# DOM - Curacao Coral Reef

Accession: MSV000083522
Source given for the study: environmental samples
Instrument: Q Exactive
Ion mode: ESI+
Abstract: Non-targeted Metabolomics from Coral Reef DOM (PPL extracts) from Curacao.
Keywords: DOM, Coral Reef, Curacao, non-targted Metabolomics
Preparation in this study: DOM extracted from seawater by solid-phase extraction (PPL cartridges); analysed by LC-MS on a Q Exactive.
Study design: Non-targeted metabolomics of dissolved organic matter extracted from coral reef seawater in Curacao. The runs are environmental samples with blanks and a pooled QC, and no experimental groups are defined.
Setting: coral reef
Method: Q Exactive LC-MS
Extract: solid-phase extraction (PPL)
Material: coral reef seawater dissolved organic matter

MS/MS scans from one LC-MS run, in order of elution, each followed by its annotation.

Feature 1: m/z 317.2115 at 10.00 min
81.0701(273) <C6H9+>
95.0855(338) <C7H11+>
109.1012(305) <C8H13+>
119.0856(236) <C9H11+>
121.1012(223) <C9H13+>
133.1011(252) <C10H13+>
197.1327(219) <C15H17+>
257.1542(175) <C17H21O2+ loss of C3H8O>
257.1901(302) <C18H25O+ loss of C2H4O2>
271.2059(357) <C19H27O+ loss of CH2O2>
285.1873(180)
299.1999(603) <C20H27O2+ loss of H2O>
299.3141(180)
317.2114(999) <C20H29O3+ (precursor)>
Result: Composition C20H29O3+; not identified further. Estimated probability 1.00.

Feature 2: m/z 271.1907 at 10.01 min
81.0701(601) <C6H9+>
91.0542(486) <C7H7+>
95.0856(951) <C7H11+>
109.1012(805) <C8H13+>
119.0855(570) <C9H11+>
121.1013(433) <C9H13+>
133.1011(608) <C10H13+>
175.1480(851) <C13H19+ loss of C2H8O4>
193.1586(587) <C13H21O+ loss of C2H6O3>
197.1320(432)
211.1123(469)
221.1538(736) <C14H21O2+ loss of CH6O2>
253.1578(434)
257.1749(999) <C14H25O4+ loss of CH2>
Result: Composition C15H27O4+; not identified further. Estimated probability 1.00.

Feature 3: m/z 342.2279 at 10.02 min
107.0856(80) <C8H11+>
149.0961(372) <C10H13O+>
191.1066(187)
201.1637(190) <C15H21+>
215.1432(93) <C15H19O+>
219.1017(108)
229.1588(515) <C16H21O+>
247.1694(354) <C16H23O2+ loss of C2H9NO3>
257.1536(266) <C17H21O2+ loss of CH11NO3>
275.1642(962) <C17H23O3+ loss of CH9NO2>
279.1955(999) <C17H27O3+ loss of CH5NO2>
293.1747(527) <C17H25O4+ loss of CH7NO>
311.1853(290) <C17H27O5+ loss of CH5N>
325.2011(421) <C18H29O5+ loss of NH3>
Result: Likely formula C18H28O5 ([M+NH4]+, ion C18H32NO5+). Estimated probability 0.99.

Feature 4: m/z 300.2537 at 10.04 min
81.0701(107) <C6H9+>
97.1013(117) <C7H13+>
109.1013(554) <C8H13+>
111.1169(121) <C8H15+>
121.1012(147) <C9H13+>
127.1118(830) <C8H15O+>
139.1117(448) <C9H15O+>
155.1067(218) <C9H15O2+>
156.1384(999) <C9H18NO+>
172.1332(438) <C9H18NO2+>
173.1173(548) <C9H17O3+>
174.1489(98) <C9H20NO2+>
283.2267(205) <C17H31O3+ loss of NH3>
300.2539(147) <C17H34NO3+ (precursor)>
Result: Composition C17H34NO3+; not identified further. Estimated probability 0.99.

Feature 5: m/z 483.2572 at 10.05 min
81.0701(27) <C6H9+>
93.0701(22) <C7H9+>
95.0855(25) <C7H11+>
107.0853(25) <C8H11+>
109.1013(23) <C8H13+>
119.0856(18) <C9H11+>
121.1014(24) <C9H13+>
125.0961(40) <C8H13O+>
133.1014(22) <C10H13+>
135.0805(18) <C9H11O+>
225.1099(156) <C10H18NaO4+>
281.1363(114) <C13H22NaO5+>
311.2591(24) <C19H35O3+>
483.2572(999) <C23H40NaO9+ (precursor)>
Result: Likely formula C23H40O9 ([M+Na]+, ion C23H40NaO9+). Estimated probability 0.97.

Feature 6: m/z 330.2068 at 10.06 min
93.0699(219) <C7H9+>
95.0857(228) <C7H11+>
102.0550(348) <C4H8NO2+>
109.1012(198) <C8H13+>
116.0707(729) <C5H10NO2+>
121.1012(188) <C9H13+>
185.1330(211) <C14H17+>
203.1432(239) <C14H19O+>
231.1382(290) <C15H19O2+ loss of C5H9NO>
235.1694(440) <C15H23O2+ loss of C5H5NO>
263.1647(277) <C16H23O3+ loss of C4H5N>
281.1756(203)
281.2115(186)
330.2076(999) <C20H28NO3+ (precursor)>
Result: Composition C20H28NO3+; not identified further. Estimated probability 1.00.
Candidates for C20H27NO3 [M+H]+, with the chance of each: Trilostane, CC12CCC3C(CCC45OC4C(O)=C(C#N)CC35C)C1CCC2O: 0.16; none of these: 0.84

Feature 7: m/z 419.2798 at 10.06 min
95.0857(32) <C7H11+>
97.1012(45) <C7H13+>
107.0857(28) <C8H11+>
109.1012(27) <C8H13+>
113.0598(25) <C6H9O2+>
121.1014(27) <C9H13+>
125.0961(51) <C8H13O+>
137.0960(34) <C9H13O+>
151.1122(27) <C10H15O+>
180.1145(25)
181.1223(330) <C11H17O2+>
209.1173(439) <C12H17O3+>
321.1700(73) <C18H25O5+ loss of C7H14>
419.2803(999) <C25H39O5+ (precursor)>
Result: Composition C25H39O5+; not identified further. Likely class: Prenol lipids. Estimated probability 1.00.

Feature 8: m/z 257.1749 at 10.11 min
81.0701(61) <C6H9+>
93.0699(44) <C7H9+>
95.0856(44) <C7H11+>
105.0699(143) <C8H9+>
107.0855(71) <C8H11+>
119.0855(48) <C9H11+>
123.1168(86) <C9H15+>
133.1012(89) <C10H13+>
147.1168(762) <C11H15+>
149.1326(69) <C11H17+>
165.1275(270) <C11H17O+ loss of C3H8O3>
175.1118(251) <C12H15O+ loss of C2H10O3>
193.1223(999) <C12H17O2+ loss of C2H8O2>
225.1485(83) <C13H21O3+ loss of CH4O>
Result: Likely formula C14H24O4 ([M+H]+, ion C14H25O4+). Likely class: Fatty Acyls. Estimated probability 0.94.
Candidates for C14H24O4 [M+H]+, with the chance of each: dimethyl (E)-dodec-2-enedioate, COC(=O)C=CCCCCCCCCC(=O)OC: 0.17; dimethyl (E)-5,6-dimethyldec-5-enedioate, COC(=O)CCCC(C)=C(C)CCCC(=O)OC: 0.05; dimethyl 6-methylideneundecanedioate, C=C(CCCCC(=O)OC)CCCCC(=O)OC: 0.03; none of these: 0.75

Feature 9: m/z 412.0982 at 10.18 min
81.0703(81) <C6H9+>
91.0543(294) <C7H7+>
95.0855(110) <C7H11+>
108.0810(120) <C7H10N+>
109.1013(89) <C8H13+>
121.1015(89) <C9H13+>
133.1012(86) <C10H13+>
172.9557(999) <C7H3Cl2O+>
189.9820(111) <C7H6Cl2NO+>
223.1232(549) <C15H15N2+>
305.0243(145) <C15H11Cl2N2O+>
320.2583(206)
363.2173(99)
412.0977(588) <C22H20Cl2N3O+ (precursor)>
Result: Likely formula C22H19Cl2N3O ([M+H]+, ion C22H20Cl2N3O+). Likely class: Benzene and substituted derivatives. Estimated probability 0.92.

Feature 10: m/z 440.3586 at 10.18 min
81.0701(43) <C6H9+>
83.0857(104) <C6H11+>
85.1013(404) <C6H13+>
89.0598(999) <C4H9O2+>
99.1168(46) <C7H15+>
117.0910(44) <C6H13O2+>
121.1011(47) <C9H13+>
129.0907(52) <C7H13O2+>
133.0860(620) <C6H13O3+>
141.1639(56) <C10H21+>
177.1122(219) <C8H17O4+>
229.2161(58) <C14H29O2+>
283.1753(216) <C12H27O7+>
423.3317(273) <C22H47O7+ loss of NH3>
Result: Likely formula C22H46O7 ([M+NH4]+, ion C22H50NO7+). Likely class: Organooxygen compounds. Estimated probability 0.99.
Candidates for C22H46O7 [M+NH4]+, with the chance of each: CCCCCCCCCCOCCOCCOCCOCCOCCOCCO: 0.44; CC(C)CCCCCCCOCCOCCOCCOCCOCCOCCO: 0.05; none of these: 0.51

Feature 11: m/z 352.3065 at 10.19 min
83.0857(108) <C6H11+>
85.1013(493) <C6H13+>
89.0598(999)
95.0855(57) <C7H11+>
101.0964(51) <C6H13O+>
107.0702(70) <C4H11O3+>
109.1013(52) <C8H13+>
111.1169(231) <C8H15+>
133.0860(556)
151.0966(76) <C6H15O4+>
177.1125(161)
192.0655(78)
195.1227(711) <C8H19O5+>
335.2793(645) <C18H39O5+ loss of NH3>
Result: Likely formula C18H38O5 ([M+NH4]+, ion C18H42NO5+). Likely class: Organooxygen compounds. Estimated probability 0.96.
Candidates for C18H38O5 [M+NH4]+, with the chance of each: 2-[2-[2-(2-decoxyethoxy)ethoxy]ethoxy]ethanol, CCCCCCCCCCOCCOCCOCCOCCO: 0.37; 2-[2-[2-[2-(8-methylnonoxy)ethoxy]ethoxy]ethoxy]ethanol, CC(C)CCCCCCCOCCOCCOCCOCCO: 0.05; none of these: 0.58

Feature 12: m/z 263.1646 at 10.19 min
95.0856(157) <C7H11+>
107.0856(167) <C8H11+>
119.0855(109) <C9H11+>
121.1013(160) <C9H13+>
133.1012(135) <C10H13+>
135.1168(124) <C10H15+>
175.1119(110) <C12H15O+ loss of C4H8O2>
185.1326(142) <C14H17+ loss of C2H6O3>
203.1432(215) <C14H19O+ loss of C2H4O2>
231.1381(213) <C15H19O2+ loss of CH4O>
232.1630(184)
245.1532(166) <C16H21O2+ loss of H2O>
245.1914(114)
263.1645(999) <C16H23O3+ (precursor)>
Result: Composition C16H23O3+; not identified further. Estimated probability 1.00.

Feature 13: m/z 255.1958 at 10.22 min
81.0700(538) <C6H9+>
93.0700(365) <C7H9+>
95.0856(999) <C7H11+>
107.0855(458) <C8H11+>
109.1012(473) <C8H13+>
121.1011(720) <C9H13+>
135.1167(400) <C10H15+>
177.1637(751) <C13H21+ loss of C2H6O3>
187.1482(315) <C14H19+ loss of CH8O3>
195.1380(355) <C12H19O2+ loss of C3H8O>
205.1591(341) <C14H21O+ loss of CH6O2>
214.1199(375)
223.1691(329) <C14H23O2+ loss of CH4O>
237.1849(335) <C15H25O2+ loss of H2O>
Result: Composition C15H27O3+; not identified further. Estimated probability 1.00.

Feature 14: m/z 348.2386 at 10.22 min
91.0543(263) <C7H7+>
101.0598(195) <C5H9O2+>
111.0441(999) <C6H7O2+>
115.0754(470) <C6H11O2+>
129.0546(428) <C6H9O3+>
139.1117(537) <C9H15O+>
143.0703(635) <C7H11O3+>
147.0651(133) <C6H11O4+>
161.0809(589) <C7H13O4+>
171.1379(347) <C10H19O2+>
240.2687(157)
256.2635(149)
267.1591(132) <C15H23O4+ loss of C2H11NO2>
317.1964(210) <C16H29O6+ loss of CH5N>
Result: Likely formula C17H30O6 ([M+NH4]+, ion C17H34NO6+). Likely class: Fatty Acyls. Estimated probability 0.99.

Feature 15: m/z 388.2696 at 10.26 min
81.0701(228) <C6H9+>
95.0856(304) <C7H11+>
107.0857(189) <C8H11+>
109.1012(322) <C8H13+>
119.0856(171) <C9H11+>
155.1070(303) <C9H15O2+>
247.1698(287)
261.1854(456) <C17H25O2+>
279.1956(999) <C17H27O3+>
289.1800(699) <C18H25O3+ loss of C2H13NO3>
293.2122(342) <C18H29O3+ loss of C2H9NO3>
307.1894(201) <C18H27O4+ loss of C2H11NO2>
321.2075(467)
339.2178(261) <C19H31O5+ loss of CH7NO>
Result: Likely formula C20H34O6 ([M+NH4]+, ion C20H38NO6+). Estimated probability 0.94.

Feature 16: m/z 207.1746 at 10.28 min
95.0858(98) <C7H11+>
105.0697(99) <C8H9+>
109.0648(80) <C7H9O+ loss of C7H14>
109.1012(117) <C8H13+ loss of C6H10O>
119.0855(116) <C9H11+ loss of C5H12O>
123.0804(247) <C8H11O+ loss of C6H12>
133.1014(164) <C10H13+ loss of C4H10O>
137.0962(97) <C9H13O+ loss of C5H10>
147.1168(138) <C11H15+ loss of C3H8O>
149.1331(77) <C11H17+ loss of C3H6O>
151.1117(102) <C10H15O+ loss of C4H8>
165.1272(92) <C11H17O+ loss of C3H6>
189.1635(181) <C14H21+ loss of H2O>
207.1744(999) <C14H23O+ (precursor)>
Result: Composition C14H23O+; not identified further. Estimated probability 1.00.

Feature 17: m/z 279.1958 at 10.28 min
95.0856(108) <C7H11+>
107.0855(138) <C8H11+>
145.1012(189) <C11H13+>
149.0236(112)
159.1169(176) <C12H15+>
187.1482(87) <C14H19+ loss of C3H8O3>
189.1273(130) <C13H17O+ loss of C4H10O2>
191.1067(89) <C12H15O2+ loss of C5H12O>
201.1637(213) <C15H21+ loss of C2H6O3>
211.1482(132)
219.1745(528) <C15H23O+ loss of C2H4O2>
229.1589(344) <C16H21O+ loss of CH6O2>
247.1694(999) <C16H23O2+ loss of CH4O>
279.1957(143) <C17H27O3+ (precursor)>
Result: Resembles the [M+H]+ spectrum of Methyl jasmonate (CCC=CCC1C(=O)CCC1CC(=O)OC, m/z 225.1485); the precursor differs by +C4H6. That gives C17H26O3 ([M+H]+). The scaffold is a hypothesis. May be an in-source fragment of 15.

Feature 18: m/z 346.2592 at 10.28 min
81.0701(300) <C6H9+>
95.0856(352) <C7H11+>
107.0856(134) <C8H11+>
109.1013(314) <C8H13+>
121.1012(228) <C9H13+>
135.1168(251) <C10H15+>
139.0754(211) <C8H11O2+>
153.0910(166) <C9H13O2+>
201.1637(629) <C15H21+>
219.1745(615) <C15H23O+>
247.1696(207) <C16H23O2+ loss of C2H13NO3>
251.2007(999) <C16H27O2+ loss of C2H9NO3>
265.1798(285) <C16H25O3+ loss of C2H11NO2>
297.2064(203) <C17H29O4+ loss of CH7NO>
Result: Composition C18H36NO5+; not identified further. Estimated probability 1.00.

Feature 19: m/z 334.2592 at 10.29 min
81.0701(80) <C6H9+>
95.0856(239) <C7H11+>
109.1013(194) <C8H13+>
111.1169(176) <C8H15+>
119.0856(108) <C9H11+>
127.1117(88) <C8H15O+>
137.0961(115) <C9H13O+>
155.1067(752) <C9H15O2+>
162.0908(84) <C10H12NO+>
183.1745(999) <C12H23O+>
199.1327(239)
206.1177(134)
225.1283(122)
257.1535(111)
Result: Likely formula C17H32O5 ([M+NH4]+, ion C17H36NO5+). Estimated probability 0.92.

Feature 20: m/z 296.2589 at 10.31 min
81.0701(819) <C6H9+>
83.0857(313) <C6H11+>
93.0699(440) <C7H9+>
95.0855(801) <C7H11+>
107.0855(414) <C8H11+>
109.1012(480) <C8H13+>
121.1012(586) <C9H13+>
123.1168(387) <C9H15+>
135.1167(442) <C10H15+>
141.1273(592) <C9H17O+>
153.1274(633) <C10H17O+>
261.2213(528) <C18H29O+ loss of H2O + NH3>
279.2319(999) <C18H31O2+ loss of NH3>
296.2617(287) <C18H34NO2+ (precursor)>
Result: Composition C18H34NO2+; not identified further. Estimated probability 1.00.

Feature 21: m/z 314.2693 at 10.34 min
81.0701(300) <C6H9+>
85.0650(180) <C5H9O+>
109.1012(355) <C8H13+>
118.0862(200)
123.1169(188) <C9H15+>
127.1118(753) <C8H15O+>
133.1012(191) <C10H13+>
135.1169(319) <C10H15+>
153.1274(415) <C10H17O+>
170.1540(999) <C10H20NO+>
186.1488(507) <C10H20NO2+>
187.1329(518) <C10H19O3+>
297.2061(214)
297.2428(286) <C18H33O3+ loss of NH3>
Result: Composition C18H36NO3+; not identified further. Estimated probability 1.00.

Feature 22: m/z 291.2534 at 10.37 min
81.0700(42) <C6H9+>
85.1013(203) <C6H13+>
89.0598(999)
95.0855(40)
107.0703(48) <C4H11O3+>
107.0855(43) <C8H11+>
133.0858(137)
135.0804(37)
151.0965(383) <C6H15O4+>
175.1119(81)
231.1744(40)
233.1535(95)
259.1697(52)
273.1868(37)
Result: Likely formula C16H34O4 ([M+H]+, ion C16H35O4+). Likely class: Organooxygen compounds. Estimated probability 0.93.
Candidates for C16H34O4 [M+H]+, with the chance of each: 2-[2-(2-decoxyethoxy)ethoxy]ethanol, CCCCCCCCCCOCCOCCOCCO: 0.30; 2-[2-[2-(8-methylnonoxy)ethoxy]ethoxy]ethanol, CC(C)CCCCCCCOCCOCCOCCO: 0.16; 2-[2-[2-(7-methylnonoxy)ethoxy]ethoxy]ethanol, CCC(C)CCCCCCOCCOCCOCCO: 0.06; 2-[2-[2-(3-methylnonoxy)ethoxy]ethoxy]ethanol, CCCCCCC(C)CCOCCOCCOCCO: 0.06; none of these: 0.42

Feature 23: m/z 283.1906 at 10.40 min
81.0701(168) <C6H9+>
95.0856(200) <C7H11+>
109.0649(77) <C7H9O+>
123.0805(87) <C8H11O+>
157.1014(95)
159.1170(479)
173.1326(289) <C13H17+>
183.1169(196) <C14H15+>
191.1430(180) <C13H19O+ loss of C3H8O3>
201.1274(485) <C14H17O+ loss of C2H10O3>
219.1382(999) <C14H19O2+ loss of C2H8O2>
223.1692(99) <C14H23O2+ loss of C2H4O2>
233.1538(256) <C15H21O2+ loss of CH6O2>
251.1644(275) <C15H23O3+ loss of CH4O>
Result: Likely formula C16H26O4 ([M+H]+, ion C16H27O4+). Estimated probability 0.95.

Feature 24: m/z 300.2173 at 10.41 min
81.0701(155) <C6H9+>
95.0856(199) <C7H11+>
123.0804(83) <C8H11O+>
157.1013(91) <C12H13+>
159.1170(460) <C12H15+>
173.1326(281) <C13H17+>
177.1274(76)
183.1169(173) <C14H15+>
191.1431(200) <C13H19O+>
201.1274(469) <C14H17O+ loss of C2H13NO3>
219.1382(999) <C14H19O2+ loss of C2H11NO2>
223.1693(96) <C14H23O2+ loss of C2H7NO2>
233.1537(309) <C15H21O2+ loss of CH9NO2>
251.1642(253) <C15H23O3+ loss of CH7NO>
Result: Likely formula C16H26O4 ([M+NH4]+, ion C16H30NO4+). Estimated probability 0.99.

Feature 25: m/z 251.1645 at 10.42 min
81.0699(145) <C6H9+>
93.0698(164) <C7H9+>
95.0855(262) <C7H11+>
107.0855(164) <C8H11+>
109.1014(167) <C8H13+>
121.1012(161) <C9H13+>
159.1170(501) <C12H15+ loss of C3H8O3>
173.1326(357) <C13H17+ loss of C2H6O3>
183.1170(194)
191.1431(289) <C13H19O+ loss of C2H4O2>
201.1272(414) <C14H17O+ loss of CH6O2>
219.1382(999) <C14H19O2+ loss of CH4O>
233.1530(185) <C15H21O2+ loss of H2O>
251.1644(693) <C15H23O3+ (precursor)>
Result: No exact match. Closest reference: Methyl jasmonate, CCC=CCC1C(=O)CCC1CC(=O)OC ([M+H]+ 225.1485), shifted by +26.0157 (+C2H2). So [M+H]+ of C15H22O3. Reads as C2H2 more (two carbons and a double bond). Treat the relationship as a lead only. Possibly an in-source product of 23.

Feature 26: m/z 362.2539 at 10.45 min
83.0492(115) <C5H7O+>
97.0648(110) <C6H9O+>
101.0597(191) <C5H9O2+>
111.0440(999) <C6H7O2+>
115.0753(411) <C6H11O2+>
129.0545(420) <C6H9O3+>
135.1167(197) <C10H15+>
143.0702(533) <C7H11O3+>
147.0651(140) <C6H11O4+>
153.1273(382) <C10H17O+>
161.0808(521) <C7H13O4+>
185.1535(264) <C11H21O2+>
281.1746(159) <C16H25O4+ loss of C2H11NO2>
331.2113(163) <C17H31O6+ loss of CH5N>
Result: Composition C18H36NO6+; not identified further. Likely class: Fatty Acyls. Estimated probability 1.00.

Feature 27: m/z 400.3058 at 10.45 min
83.0857(207) <C6H11+>
89.0598(363)
98.9842(206)
101.0961(300) <C6H13O+>
102.0994(149)
121.0648(500) <C8H9O+>
133.0859(199)
143.0104(174)
165.0910(365) <C10H13O2+>
199.0729(812)
200.0763(436)
271.1540(999) <C14H23O5+>
299.1617(159)
300.1652(327)
Result: Likely formula C22H38O5 ([M+NH4]+, ion C22H42NO5+). Likely class: Benzene and substituted derivatives. Estimated probability 0.99.
Candidates for C22H38O5 [M+NH4]+, with the chance of each: Triton X-45(n=4), CC(C)(C)CC(C)(C)c1ccc(OCCOCCOCCOCCO)cc1: 0.44; none of these: 0.56

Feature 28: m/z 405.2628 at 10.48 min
81.0701(55) <C6H9+>
85.0649(33)
93.0699(46) <C7H9+>
95.0856(55) <C7H11+>
107.0855(46) <C8H11+>
109.1013(202) <C8H13+>
111.1169(48) <C8H15+>
121.1013(41) <C9H13+>
127.1118(220) <C8H15O+>
145.1014(38)
149.0234(999) <C8H5O3+>
156.1022(124)
167.0339(121) <C8H7O4+>
405.2670(150) <C24H37O5+ (precursor)>
Result: Likely formula C24H36O5 ([M+H]+, ion C24H37O5+). Likely class: Benzene and substituted derivatives. Estimated probability 0.93.
Candidates for C24H36O5 [M+H]+, with the chance of each: 2-O-octanoyl 1-O-octyl benzene-1,2-dicarboxylate, CCCCCCCCOC(=O)c1ccccc1C(=O)OC(=O)CCCCCCC: 0.07; CCCCC(CC)COC(=O)c1ccccc1C(=O)OCC(CC)CCC(C)=O (in silico): 0.05; CCCCCCCCOC(=O)c1ccccc1C(=O)OCCCCCCCC=O (in silico): 0.03; none of these: 0.85

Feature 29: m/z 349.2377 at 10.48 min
95.0856(104) <C7H11+>
133.1011(96) <C10H13+>
147.1168(148) <C11H15+>
173.0960(95) <C12H13O+>
187.1118(96) <C13H15O+>
199.1480(110) <C15H19+>
201.1637(233) <C15H21+>
225.1639(106)
243.1744(208) <C17H23O+>
257.1902(87) <C18H25O+ loss of C3H8O3>
275.2007(999) <C18H27O2+ loss of C3H6O2>
285.1850(196) <C19H25O2+ loss of C2H8O2>
317.2106(207) <C20H29O3+ loss of CH4O>
349.2358(295) <C21H33O4+ (precursor)>
Result: Composition C21H33O4+; not identified further. Estimated probability 1.00.

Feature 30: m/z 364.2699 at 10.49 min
81.0701(38)
83.0856(25)
95.0856(28)
97.1012(21)
103.0390(120) <C4H7O3+>
107.0855(34)
117.0546(698) <C5H9O3+>
121.1012(32)
135.0651(148) <C5H11O4+>
143.1066(999) <C8H15O2+>
163.1481(85) <C12H19+>
181.1587(68) <C12H21O+>
225.1849(108)
333.2284(20)
Result: Likely formula C18H34O6 ([M+NH4]+, ion C18H38NO6+). Estimated probability 0.97.
